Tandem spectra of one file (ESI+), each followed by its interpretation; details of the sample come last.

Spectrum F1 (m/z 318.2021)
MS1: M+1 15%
mass 55.0543 I 8 label C4H7+
mass 60.0443 I 33 label C2H6NO+
mass 72.0806 I 100 label C4H10N+
mass 74.0599 I 12 label C3H8NO+
mass 84.9473 I 4
mass 86.0963 I 40 label C5H12N+
mass 87.0552 I 10 label C3H7N2O+
mass 101.0713 I 7 label C4H9N2O+
mass 114.0915 I 15 label C6H12NO+
mass 128.1067 I 6 label C7H14NO+
mass 159.1127 I 57 label C7H15N2O2+
mass 170.1736 I 3
mass 173.1281 I 39 label C8H17N2O2+
mass 188.0712 I 9
mass 295.3170 I 4
Call: C14H28N3O5+; most likely C14H27N3O5 as [M+H]+. No structure assigned. Likely class: Carboxylic acids and derivatives. Confidence 1.00. Elutes at 230 s. Energy setting: 50.
Possible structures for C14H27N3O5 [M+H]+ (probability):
  Ser-Val-Leu, CC(C)CC(NC(=O)C(NC(=O)C(N)CO)C(C)C)C(=O)O, p=12%
  Ser-Leu-Val, CC(C)CC(NC(=O)C(N)CO)C(=O)NC(C(=O)O)C(C)C, p=6%
  Ser-Val-Ile, CCC(C)C(NC(=O)C(NC(=O)C(N)CO)C(C)C)C(=O)O, p=4%
  none of these, p=78%

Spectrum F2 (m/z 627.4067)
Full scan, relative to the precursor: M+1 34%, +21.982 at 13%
mass 70.0650 I 100 label C4H8N+
mass 72.0808 I 9 label C4H10N+
mass 169.1337 I 24 label C9H17N2O+
mass 197.1292 I 14 label C10H17N2O2+
mass 314.2045 I 9
mass 542.1954 I 7
Call: Composition C30H55N6O8+; not identified further. Confidence 0.99. Elutes at 231 s. Energy setting: 50.
Possible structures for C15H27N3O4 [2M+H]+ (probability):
  Pro-Val-Val, CC(C)C(NC(=O)C(NC(=O)C1CCCN1)C(C)C)C(=O)O, p=30%
  none of these, p=70%

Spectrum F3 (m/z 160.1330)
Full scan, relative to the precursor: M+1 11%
mass 43.0178 I 8 label C2H3O+
mass 55.0541 I 100 label C4H7+
mass 58.0650 I 3
mass 59.0490 I 22 label C3H7O+
mass 60.0807 I 68 label C3H10N+
mass 83.0490 I 18 label C5H7O+ (C3H11NO lost)
mass 101.0596 I 71 label C5H9O2+ (C3H9N lost)
mass 160.1331 I 87 label C8H18NO2+ (precursor)
Call: Composition C8H18NO2+; not identified further. Confidence 1.00. Elutes at 236 s. Energy setting: 50.

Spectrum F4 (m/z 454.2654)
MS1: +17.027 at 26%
mass 70.0650 I 100 label C4H8N+
mass 78.0994 I 3
mass 86.0964 I 7 label C5H12N+
mass 127.0869 I 10 label C6H11N2O+
mass 155.0820 I 8 label C7H11N2O2+
mass 183.1495 I 14 label C10H19N2O+
mass 187.1075 I 10 label C8H15N2O3+
mass 244.1292 I 9 label C10H18N3O4+
Call: C21H36N5O6+; most likely C21H35N5O6 as [M+H]+. No structure assigned. Confidence 0.99. Elutes at 244 s. Energy setting: 50.

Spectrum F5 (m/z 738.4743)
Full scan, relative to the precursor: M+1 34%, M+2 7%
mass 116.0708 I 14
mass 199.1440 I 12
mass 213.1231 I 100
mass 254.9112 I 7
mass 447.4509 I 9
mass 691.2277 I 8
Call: Not annotated. Elutes at 246 s. Energy setting: 50.

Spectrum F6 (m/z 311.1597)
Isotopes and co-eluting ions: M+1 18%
mass 68.0493 I 5 label C4H6N+
mass 69.0334 I 20 label C4H5O+
mass 70.0650 I 94 label C4H8N+
mass 72.0810 I 4 label C4H10N+
mass 81.0336 I 6 label C5H5O+
mass 87.9901 I 4
mass 97.0283 I 98 label C5H5O2+
mass 107.0486 I 3
mass 110.0710 I 29
mass 110.0967 I 5 label C7H12N+
mass 120.0806 I 19 label C8H10N+
mass 122.0967 I 10 label C8H12N+
mass 131.0083 I 3
mass 136.0750 I 7 label C8H10NO+
mass 138.0914 I 19 label C8H12NO+
mass 151.0898 I 3
mass 152.0818 I 8
mass 166.0862 I 100 label C9H12NO2+
mass 167.1174 I 4
mass 168.1015 I 3
mass 180.0780 I 4
mass 214.1069 I 6 label C10H16NO4+ (C5H7NO lost)
mass 265.1542 I 8 label C14H21N2O3+ (CH2O2 lost)
mass 286.6934 I 3
mass 302.3266 I 4
mass 311.1586 I 27 label C15H23N2O5+ (precursor)
Call: Composition C15H23N2O5+; not identified further. Confidence 0.97. Elutes at 247 s. Energy setting: 50.

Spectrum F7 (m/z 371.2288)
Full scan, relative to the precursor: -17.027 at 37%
mass 70.0650 I 100 label C4H8N+
mass 71.0891 I 3
mass 72.0807 I 14 label C4H10N+
mass 84.0811 I 4 label C5H10N+
mass 94.8664 I 6
mass 127.0864 I 51 label C6H11N2O+
mass 154.8430 I 4
mass 155.0813 I 29 label C7H11N2O2+
mass 169.1345 I 5
mass 310.7310 I 4
Call: C17H31N4O5+; most likely C17H30N4O5 as [M+H]+. No structure assigned. Likely class: Polypeptides. Confidence 0.98. Elutes at 247 s. Energy setting: 50.
Possible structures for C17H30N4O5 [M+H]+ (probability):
  CC(C)C(NC(=O)C(NC(=O)C1CCCN1C(=O)CN)C(C)C)C(=O)O (in silico), p=22%
  none of these, p=78%

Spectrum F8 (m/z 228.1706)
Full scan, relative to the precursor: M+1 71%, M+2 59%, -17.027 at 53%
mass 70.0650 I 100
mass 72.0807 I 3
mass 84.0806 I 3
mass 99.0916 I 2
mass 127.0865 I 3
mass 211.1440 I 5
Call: Unknown. Elutes at 255 s. Energy setting: 50.

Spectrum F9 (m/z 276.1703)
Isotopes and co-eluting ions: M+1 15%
mass 67.0542 I 7 label C5H7+
mass 84.0807 I 66 label C5H10N+
mass 85.0646 I 2
mass 91.0541 I 100 label C7H7+
mass 95.0491 I 2
mass 103.0545 I 3
mass 112.0757 I 18 label C6H10NO+
mass 113.0344 I 12 label C4H5N2O2+
mass 119.0733 I 2
mass 120.0807 I 69 label C8H10N+
mass 129.1019 I 8 label C6H13N2O+
mass 130.0651 I 11 label C9H8N+
mass 147.0917 I 8 label C9H11N2+
mass 157.0763 I 3
mass 158.0602 I 3
mass 168.0892 I 3
mass 175.0865 I 41 label C10H11N2O+
mass 186.1276 I 15 label C13H16N+ (C2H6N2O2 lost)
mass 203.0811 I 10 label C11H11N2O2+ (C4H11N lost)
mass 214.1233 I 4
mass 231.1490 I 27 label C14H19N2O+ (CH3NO lost)
mass 259.1440 I 93 label C15H19N2O2+ (NH3 lost)
mass 276.1708 I 16 label C15H22N3O2+ (precursor)
Call: C15H22N3O2+; most likely C15H21N3O2 as [M+H]+. No structure assigned. Likely class: Carboxylic acids and derivatives. Confidence 0.97. Elutes at 256 s. Energy setting: 50.
Possible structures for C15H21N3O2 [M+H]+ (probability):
  3-(4-aminobutyl)-6-benzylpiperazine-2,5-dione, NCCCCC1NC(=O)C(Cc2ccccc2)NC1=O, p=17%
  CC(C)(N)CC1NC(=O)C(Cc2ccccc2)NC1=O (in silico), p=5%
  none of these, p=78%

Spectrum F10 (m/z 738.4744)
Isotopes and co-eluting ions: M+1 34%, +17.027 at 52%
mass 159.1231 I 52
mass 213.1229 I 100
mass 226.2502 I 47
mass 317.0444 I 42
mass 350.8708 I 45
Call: Unknown. Elutes at 259 s. Energy setting: 50.

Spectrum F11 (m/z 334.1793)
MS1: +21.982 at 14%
mass 56.0494 I 91 label C3H6N+
mass 58.0650 I 10 label C3H8N+
mass 60.0445 I 15 label C2H6NO+
mass 61.0105 I 58 label C2H5S+
mass 70.0650 I 33 label C4H8N+
mass 74.0599 I 10 label C3H8NO+
mass 75.0262 I 9 label C3H7S+
mass 86.0964 I 100 label C5H12N+
mass 87.0997 I 10
mass 91.0542 I 12 label C7H7+
mass 92.0576 I 12
mass 100.8772 I 6
mass 101.0711 I 9 label C4H9N2O+
mass 104.0528 I 87 label C4H10NS+
mass 127.0868 I 8 label C6H11N2O+
mass 130.0684 I 50 label C6H12NS+
mass 132.1019 I 27 label C6H14NO2+
mass 157.1343 I 14 label C8H17N2O+
mass 158.0616 I 10
mass 173.1285 I 11 label C8H17N2O2+
mass 175.0897 I 45 label C7H15N2OS+
mass 175.1331 I 14 label C9H19O3+
mass 203.0849 I 11 label C8H15N2O2S+
mass 203.1395 I 19 label C9H19N2O3+
mass 234.8938 I 7
mass 300.9777 I 6
Call: C14H28N3O4S+; most likely C14H27N3O4S as [M+H]+. No structure assigned. Likely class: Carboxylic acids and derivatives. Confidence 0.99. Elutes at 262 s. Energy setting: 50.

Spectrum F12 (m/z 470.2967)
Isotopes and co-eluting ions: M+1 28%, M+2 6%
mass 55.0541 I 3
mass 70.0650 I 100 label C4H8N+
mass 72.0807 I 37 label C4H10N+
mass 127.0865 I 81 label C6H11N2O+
mass 155.0815 I 67 label C7H11N2O2+
mass 169.1339 I 5 label C9H17N2O+
mass 171.1492 I 3
mass 197.1282 I 2
mass 209.1291 I 2
mass 217.1549 I 4
mass 226.1552 I 9 label C11H20N3O2+
mass 236.1394 I 3
mass 254.1502 I 19 label C12H20N3O3+
mass 308.1969 I 2
mass 325.2243 I 3
Call: C22H40N5O6+; most likely C22H39N5O6 as [M+H]+. No structure assigned. Likely class: Polypeptides. Confidence 0.99. Elutes at 264 s. Energy setting: 50.
Possible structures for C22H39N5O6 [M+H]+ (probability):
  CC(C)C(NC(=O)C(NC(=O)C(NC(=O)C1CCCN1C(=O)CN)C(C)C)C(C)C)C(=O)O (in silico), p=21%
  none of these, p=79%

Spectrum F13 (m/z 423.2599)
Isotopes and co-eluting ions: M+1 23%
mass 70.0650 I 100 label C4H8N+
mass 86.0966 I 2
mass 116.0705 I 14 label C5H10NO2+
mass 183.1496 I 8 label C10H19N2O+
mass 211.1448 I 2
mass 213.1233 I 35 label C10H17N2O3+
Call: C21H35N4O5+; most likely C21H34N4O5 as [M+H]+. No structure assigned. Likely class: Polypeptides. Confidence 0.99. Elutes at 264 s. Energy setting: 50.
Possible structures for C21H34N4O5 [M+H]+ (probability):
  CC(C)CC(NC(=O)C1CCCN1)C(=O)N1CCCC1C(=O)N1CCCC1C(=O)O (in silico), p=7%
  CCC(C)C(NC(=O)C1CCCN1)C(=O)N1CCCC1C(=O)N1CCCC1C(=O)O (in silico), p=6%
  none of these, p=87%

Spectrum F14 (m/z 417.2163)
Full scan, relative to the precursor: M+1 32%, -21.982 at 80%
mass 56.0495 I 4
mass 61.0108 I 2
mass 70.0650 I 100 label C4H8N+
mass 86.0964 I 13 label C5H12N+
mass 104.0529 I 4 label C4H10NS+
mass 108.0810 I 3
mass 153.1021 I 38 label C8H13N2O+
mass 172.1160 I 4
mass 201.1055 I 24 label C9H17N2OS+
mass 217.1373 I 6 label C10H21N2OS+
mass 229.1007 I 8
Call: C18H33N4O5S+; most likely C18H32N4O5S as [M+H]+. No structure assigned. Confidence 0.99. Elutes at 265 s. Energy setting: 50.

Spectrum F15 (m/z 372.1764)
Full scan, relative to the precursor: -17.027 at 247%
mass 57.0650 I 7
mass 70.0650 I 54 label C4H8N+
mass 71.0684 I 12
mass 72.0809 I 9 label C4H10N+
mass 84.0443 I 100 label C4H6NO+
mass 86.0964 I 82 label C5H12N+
mass 102.0550 I 14 label C4H8NO2+
mass 127.0865 I 22 label C6H11N2O+
mass 128.0898 I 11
mass 129.0667 I 10 label C5H9N2O2+
mass 130.0499 I 13 label C5H8NO3+
mass 132.1023 I 12 label C6H14NO2+
mass 148.0592 I 9
mass 155.0820 I 12 label C7H11N2O2+
mass 156.0837 I 7
mass 167.0804 I 8
mass 195.0762 I 9 label C9H11N2O3+
mass 197.1288 I 13 label C10H17N2O2+
Call: Composition C16H26N3O7+; not identified further. Confidence 0.95. Elutes at 267 s. Energy setting: 50.

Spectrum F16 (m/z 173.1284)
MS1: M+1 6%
mass 41.0385 I 10 label C3H5+
mass 42.0337 I 10 label C2H4N+
mass 44.0494 I 42 label C2H6N+
mass 55.0541 I 9 label C4H7+
mass 56.0493 I 10 label C3H6N+
mass 58.0651 I 6 label C3H8N+
mass 60.0443 I 85 label C2H6NO+
mass 68.0495 I 5 label C4H6N+
mass 69.0698 I 43 label C5H9+
mass 70.0287 I 9 label C3H4NO+
mass 70.0650 I 11 label C4H8N+
mass 71.0856 I 5 label C5H11+
mass 72.0444 I 4
mass 72.0809 I 9 label C4H10N+
mass 82.0652 I 4
mass 84.0808 I 5 label C5H10N+ (C3H7NO2 lost)
mass 85.0888 I 4
mass 86.0964 I 100 label C5H12N+ (C3H5NO2 lost)
mass 87.0552 I 50 label C3H7N2O+ (C5H10O lost)
mass 93.0699 I 6 label C7H9+ (CH8N2O2 lost)
mass 100.1119 I 11 label C6H14N+ (C2H3NO2 lost)
mass 101.0711 I 4
mass 108.0806 I 8 label C7H10N+ (CH7NO2 lost)
mass 110.0964 I 23 label C7H12N+ (CH5NO2 lost)
mass 112.1122 I 7 label C7H14N+ (CH3NO2 lost)
mass 114.0914 I 8 label C6H12NO+ (C2H5NO lost)
mass 128.1070 I 77 label C7H14NO+ (CH3NO lost)
mass 173.1274 I 9 label C8H17N2O2+ (precursor)
Call: Composition C8H17N2O2+; not identified further. Confidence 0.95. Elutes at 268 s. Energy setting: 50.

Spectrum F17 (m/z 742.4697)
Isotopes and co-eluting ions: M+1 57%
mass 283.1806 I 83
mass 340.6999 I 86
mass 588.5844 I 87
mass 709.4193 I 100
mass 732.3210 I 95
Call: Unassigned. Elutes at 268 s. Energy setting: 50.

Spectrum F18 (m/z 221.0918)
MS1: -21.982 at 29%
mass 54.0790 I 4
mass 82.0529 I 4
mass 83.0607 I 5 label C4H7N2+
mass 94.0649 I 4 label C6H8N+
mass 130.0650 I 75 label C9H8N+ (C2H5NO3 lost)
mass 132.0442 I 65 label C8H6NO+ (C3H7NO2 lost)
mass 157.0760 I 29 label C10H9N2+ (CH2O2 + H2O lost)
mass 158.0599 I 100 label C10H8NO+ (CH5NO2 lost)
mass 175.0865 I 88 label C10H11N2O+ (CH2O2 lost)
mass 221.0927 I 5 label C11H13N2O3+ (precursor)
Call: C11H13N2O3+; most likely C11H12N2O3 as [M+H]+. No structure assigned. Likely class: Indoles and derivatives. Confidence 0.95. Elutes at 268 s. Energy setting: 50.
Possible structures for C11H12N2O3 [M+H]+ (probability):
  Oxindolylalanine, NC(CC1C(=O)Nc2ccccc21)C(=O)O, p=49%
  O=C(O)C1CC2c3ccccc3NOC2N1, p=4%
  2-(3-amino-2-oxo-3,4-dihydro-1H-quinolin-4-yl)acetic acid, NC1C(=O)Nc2ccccc2C1CC(=O)O, p=4%
  O=C(O)C1CC2(O)c3ccccc3NC2N1, p=3%
  none of these, p=40%

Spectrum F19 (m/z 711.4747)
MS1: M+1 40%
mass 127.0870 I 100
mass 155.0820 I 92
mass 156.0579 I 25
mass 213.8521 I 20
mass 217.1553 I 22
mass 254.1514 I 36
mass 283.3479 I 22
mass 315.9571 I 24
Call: No annotation. Elutes at 269 s. Energy setting: 50.

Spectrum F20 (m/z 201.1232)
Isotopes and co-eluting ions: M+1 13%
mass 56.0495 I 4 label C3H6N+
mass 60.0443 I 56 label C2H6NO+
mass 69.0699 I 12 label C5H9+
mass 72.0807 I 14 label C4H10N+
mass 74.0600 I 10 label C3H8NO+
mass 86.0964 I 100 label C5H12N+
mass 87.0554 I 7 label C3H7N2O+
mass 99.0914 I 3
mass 101.0710 I 2
mass 105.0661 I 3
mass 110.0967 I 3
mass 128.1071 I 14 label C7H14NO+ (C2H3NO2 lost)
mass 158.0592 I 2
mass 173.1281 I 19 label C8H17N2O2+ (CO lost)
Call: Composition C9H17N2O3+; not identified further. Confidence 1.00. Elutes at 269 s. Energy setting: 50.
Possible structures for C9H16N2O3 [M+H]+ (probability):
  Cyclo-(Ile-Ser), CCC(C)C1NC(=O)C(CO)NC1=O, p=15%
  CC(C)CC1N=C(O)C(CO)N=C1O, p=14%
  none of these, p=71%

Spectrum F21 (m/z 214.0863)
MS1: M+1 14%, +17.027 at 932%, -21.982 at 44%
mass 70.0651 I 8
mass 121.0759 I 2
mass 130.0649 I 6 label C9H8N+ (C4H4O2 lost)
mass 138.1025 I 6
mass 141.0698 I 3
mass 144.0808 I 5 label C10H10N+ (C3H2O2 lost)
mass 154.0651 I 40 label C11H8N+ (C2H4O2 lost)
mass 155.0730 I 3
mass 167.0727 I 19 label C12H9N+•
mass 168.0807 I 100 label C12H10N+ (CH2O2 lost)
mass 169.0886 I 9
mass 170.0966 I 4
mass 172.0751 I 7 label C11H10NO+ (C2H2O lost)
mass 182.0925 I 8
mass 196.0755 I 6 label C13H10NO+ (H2O lost)
mass 214.0880 I 7 label C13H12NO2+ (precursor)
Call: C13H12NO2+; most likely C13H11NO2 as [M+H]+. No structure assigned. Confidence 0.94. Elutes at 270 s. Energy setting: 50.
Possible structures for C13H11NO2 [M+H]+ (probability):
  5-(1H-indol-3-yl)penta-2,4-dienoic acid, O=C(O)C=CC=Cc1c[nH]c2ccccc12, p=7%
  2-(3H-pyrrolo[1,2-a]indol-3-yl)acetic acid, O=C(O)CC1C=Cn2c1cc1ccccc12, p=5%
  none of these, p=88%

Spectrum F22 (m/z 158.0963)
mass 44.0494 I 5 label C2H6N+
mass 56.0494 I 19 label C3H6N+
mass 69.0698 I 3
mass 70.0649 I 6 label C4H8N+ (C7H4 lost)
mass 91.0539 I 2
mass 102.0550 I 2
mass 112.1120 I 21
mass 115.0540 I 4 label C9H7+ (C2H5N lost)
mass 117.0575 I 7
mass 117.0692 I 2
mass 118.0651 I 3
mass 130.0651 I 11 label C9H8N+ (C2H4 lost)
mass 141.0700 I 3
mass 143.0729 I 99 label C10H9N+•
mass 158.0963 I 100 label C11H12N+ (precursor)
Call: Composition C11H12N+; not identified further. May be an in-source fragment. Confidence 1.00. Elutes at 271 s. Energy setting: 50.

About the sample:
Species: Escherichia coli
MS platform: Thermo Orbitrap Exploris 240
Material: culture supernatant
Time: 0 h
Strain: clinical isolate
Dose: 4x MIC
Dataset: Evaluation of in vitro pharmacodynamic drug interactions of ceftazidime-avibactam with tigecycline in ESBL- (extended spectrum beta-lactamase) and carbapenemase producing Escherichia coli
